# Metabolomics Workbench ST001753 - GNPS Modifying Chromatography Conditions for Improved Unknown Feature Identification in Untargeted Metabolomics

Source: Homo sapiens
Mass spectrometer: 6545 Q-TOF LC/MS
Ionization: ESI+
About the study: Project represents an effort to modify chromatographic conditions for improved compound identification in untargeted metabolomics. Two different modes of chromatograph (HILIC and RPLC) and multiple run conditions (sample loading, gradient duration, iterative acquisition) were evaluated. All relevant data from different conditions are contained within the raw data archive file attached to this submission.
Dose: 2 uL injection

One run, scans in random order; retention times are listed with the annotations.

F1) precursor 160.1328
(55.055, 100) [C4H7+] / (60.081, 70) [C3H10N+] / (101.060, 49) [C5H9O2+ loss of C3H9N] / (83.049, 32) [C5H7O+ loss of C3H11NO] / (59.050, 19) [C3H7O+] / (160.132, 14) [C8H18NO2+ (precursor)] / (43.018, 5) [C2H3O+] / (59.074, 3) / (41.039, 2).
Identity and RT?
Ion formula C8H18NO2+; adduct and structure open. Retention 9.2 min.

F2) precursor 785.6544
(184.072, 100) [C5H15NO4P+] / (785.651, 38) [C45H90N2O6P+ (precursor)] / (124.999, 4) / (185.076, 3).
Annotation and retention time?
[M+H]+ of SM 40:2;O2, C45H89N2O6P (rule-based lipid annotation). Retention 8.5 min.

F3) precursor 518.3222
(104.107, 100) [C5H14NO+] / (518.324, 84) [C24H50NNaO7P+ (precursor)] / (459.249, 45) [C21H41NaO7P+ loss of C3H9N] / (183.062, 15) / (59.060, 15) / (45.033, 14) / (45.045, 13) / (86.095, 12) / (57.070, 7) [C4H9+] / (313.279, 7).
Which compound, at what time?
[M+Na]+ of C24H50NO7P. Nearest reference: LPC 16:0; the fit is partial. Compound class: lysophosphatidylcholine. Retention 7.8 min.

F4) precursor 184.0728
(125.000, 100) [C2H6O4P+ loss of C3H9N] / (86.096, 82) [C5H12N+ loss of H3PO4] / (184.072, 20) [C5H15NO4P+ (precursor)] / (98.984, 19) [H4O4P+ loss of C5H11N] / (71.073, 12) / (60.080, 10) [C3H10N+] / (166.059, 7) / (45.034, 6) [C2H5O+] / (104.107, 5) [C5H14NO+ loss of HPO3] / (126.091, 3).
What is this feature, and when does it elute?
Ion formula C5H15NO4P+; adduct and structure open. May be an in-source fragment. Retention 9.7 min.

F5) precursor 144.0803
(144.080, 100) [C10H10N+ (precursor)] / (117.070, 38) [C9H9+ loss of HCN] / (127.054, 26) [C10H7+ loss of NH3] / (89.038, 12) [C7H5+ loss of C3H5N] / (66.035, 8) / (117.055, 8) / (116.059, 6) / (115.053, 3) [C9H7+ loss of CH3N] / (129.070, 3) / (65.040, 2).
What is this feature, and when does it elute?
Ion formula C10H10N+; adduct and structure open. Retention 8.0 min.

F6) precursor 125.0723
(42.034, 100) [C2H4N+ loss of C4H5NO] / (84.044, 66) [C4H6NO+ loss of C2H3N] / (43.018, 32) [C2H3O+ loss of C4H6N2] / (125.071, 27) [C6H9N2O+ (precursor)] / (72.082, 21) / (83.059, 21) [C4H7N2+ loss of C2H2O] / (107.060, 20) [C6H7N2+ loss of H2O] / (93.069, 11) / (108.057, 9) / (80.048, 7).
Annotation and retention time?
Ion formula C6H9N2O+; adduct and structure open. Retention 5.0 min.

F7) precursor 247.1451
(146.060, 100) [C9H8NO+] / (60.081, 79) [C3H10N+ protonated trimethylamine] / (188.070, 64) [C11H10NO2+ loss of C3H9N] / (124.087, 10) / (170.058, 10) / (118.065, 9) [C8H8N+ (piece *c1c[nH]c2ccccc12)] / (144.077, 9) / (115.055, 8) / (98.104, 7) / (42.034, 5).
Identity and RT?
C14H18N2O2, seen as [M+H]+. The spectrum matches Hypaphorine, C[N+](C)(C)C(Cc1c[nH]c2ccccc12)C(=O)[O-] (MSI level 2). Compound class: Organic acids and derivatives / Carboxylic acids and derivatives. Retention 7.8 min.

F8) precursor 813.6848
(184.073, 100) [C5H15NO4P+] / (813.683, 47) [C47H94N2O6P+ (precursor)] / (185.076, 3).
Annotation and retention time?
Likely formula C47H93N2O6P ([M+H]+, ion C47H94N2O6P+). Likely class: Sphingolipids. Retention 8.6 min.

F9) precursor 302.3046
(302.305, 100) [C18H40NO2+ (precursor)] / (106.086, 16) / (43.055, 16) [C3H7+] / (284.294, 15) [C18H38NO+ loss of H2O] / (44.050, 13) / (88.075, 10) / (57.069, 9) [C4H9+] / (284.267, 8) / (300.286, 7) / (71.085, 5) [C5H11+].
Identity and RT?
Ion formula C18H40NO2+; adduct and structure open. Likely class: Fatty Acyls. Retention 6.7 min.

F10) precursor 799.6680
(184.072, 100) [C5H15NO4P+] / (799.670, 27) [C46H92N2O6P+ (precursor)] / (185.076, 5) / (183.956, 3) / (196.069, 2).
Identity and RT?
[M+H]+ of SM 41:2;O2, C46H91N2O6P (rule-based lipid annotation). Retention 8.4 min.

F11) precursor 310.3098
(57.070, 100) [C4H9+] / (107.084, 76) [C8H11+] / (97.100, 73) / (177.161, 55) / (43.053, 47) / (149.130, 42) / (84.081, 40) [C5H10N+] / (55.054, 38) [C4H7+] / (125.098, 36) / (43.018, 35) [C2H3O+].
Identity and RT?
Ion formula C20H40NO+; adduct and structure open. Retention 5.5 min.

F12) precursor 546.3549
(184.073, 100) [C5H15NO4P+] / (546.353, 12) [C28H53NO7P+ (precursor)] / (185.076, 10) / (186.077, 3) / (104.107, 3).
Annotation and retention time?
Level 3: LPC 20:3 | C28H52NO7P | [M+H]+. Double-bond position and branching are not determined. Retention 9.8 min.

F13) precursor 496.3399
(184.073, 100) [C5H15NO4P+] / (496.339, 14) [C24H51NO7P+ (precursor)] / (104.106, 11) [C5H14NO+] / (283.173, 7) / (185.077, 6) / (86.097, 4) / (181.122, 3) / (45.034, 3) / (59.059, 2) / (105.110, 2).
What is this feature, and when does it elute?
[M+H]+ of LPC 16:0, C24H50NO7P (rule-based lipid annotation). Retention 4.7 min.

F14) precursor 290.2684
(290.269, 100) [C16H36NO3+ (precursor)] / (242.246, 76) [C15H32NO+ loss of CH4O2] / (56.050, 24) [C3H6N+] / (88.075, 18) [C4H10NO+] / (74.059, 13) [C3H8NO+] / (122.080, 12) [C4H12NO3+] / (57.069, 10) [C4H9+] / (100.113, 9) [C6H14N+] / (43.018, 7) [C2H3O+] / (45.034, 6) [C2H5O+].
Which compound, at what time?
Ion formula C16H36NO3+; adduct and structure open. Likely class: Organonitrogen compounds. Retention 5.3 min.

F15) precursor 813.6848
(184.072, 100) [C5H15NO4P+] / (813.682, 39) [C47H94N2O6P+ (precursor)] / (185.075, 4) / (86.096, 2).
Identity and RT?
Fragments are those of a sphingomyelin. Mass fits SM 42:2;O2, C47H93N2O6P, as [M+H]+. Retention 9.1 min.

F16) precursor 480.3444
(480.342, 100) [C24H51NO6P+ (precursor)] / (104.107, 24) [C5H14NO+] / (125.000, 11) [C2H6O4P+] / (184.072, 8) [C5H15NO4P+] / (86.096, 8) [C5H12N+] / (240.099, 5) [C8H19NO5P+] / (166.060, 5) / (181.021, 4) / (97.102, 3) [C7H13+] / (360.323, 2).
Which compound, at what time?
Likely formula C24H50NO6P ([M+H]+, ion C24H51NO6P+). Likely class: Glycerophospholipids. Retention 9.9 min.

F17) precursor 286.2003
(85.028, 100) [C4H5O2+] / (286.200, 19) [C15H28NO4+ (precursor)] / (60.081, 12) [C3H10N+] / (144.099, 7) / (227.127, 7) [C12H19O4+ loss of C3H9N] / (55.054, 5) [C4H7+] / (97.101, 3) / (97.067, 3) / (127.110, 3) / (125.093, 2).
What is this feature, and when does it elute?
Ion formula C15H28NO4+; adduct and structure open. Likely class: Fatty Acyls. Retention 4.7 min.

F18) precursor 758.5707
(184.073, 100) [C5H15NO4P+] / (758.566, 90) [C42H81NO8P+ (precursor)] / (185.075, 9) / (646.427, 2).
What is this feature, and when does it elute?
Fragments are those of a phosphatidylcholine. Mass fits PC 34:2, C42H80NO8P, as [M+H]+. Retention 4.8 min.

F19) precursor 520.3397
(184.072, 100) [C5H15NO4P+] / (104.107, 44) [C5H14NO+] / (520.338, 41) [C26H51NO7P+ (precursor)] / (185.074, 5) / (502.321, 5) / (86.060, 4) / (86.095, 4) / (150.108, 3) / (58.066, 3) / (87.043, 3).
Identity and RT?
Level 3: LPC 18:2 | C26H50NO7P | [M+H]+. Double-bond position and branching are not determined. Retention 5.5 min.

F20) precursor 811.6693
(184.073, 100) [C5H15NO4P+] / (811.667, 33) [C47H92N2O6P+ (precursor)] / (185.075, 2).
Annotation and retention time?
Lipid: SM 42:3;O2 (C47H91N2O6P, [M+H]+). Retention 8.3 min.

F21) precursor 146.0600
(118.065, 100) [C8H8N+ loss of CO] / (91.054, 59) [C7H7+ loss of C2HNO] / (117.058, 20) [C8H7N+•] / (106.074, 6) / (146.058, 4) [C9H8NO+ (precursor)] / (103.037, 2).
Which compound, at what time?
Ion formula C9H8NO+; adduct and structure open. Retention 8.0 min.

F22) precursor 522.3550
(184.072, 100) [C5H15NO4P+] / (104.107, 49) [C5H14NO+] / (522.355, 39) [C26H53NO7P+ (precursor)] / (504.344, 10) [C26H51NO6P+ loss of H2O] / (339.280, 4) / (114.063, 3) / (45.033, 3) / (154.093, 3) / (45.043, 2).
Identity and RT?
[M+H]+ of LPC 18:1, C26H52NO7P (rule-based lipid annotation). Retention 4.7 min.
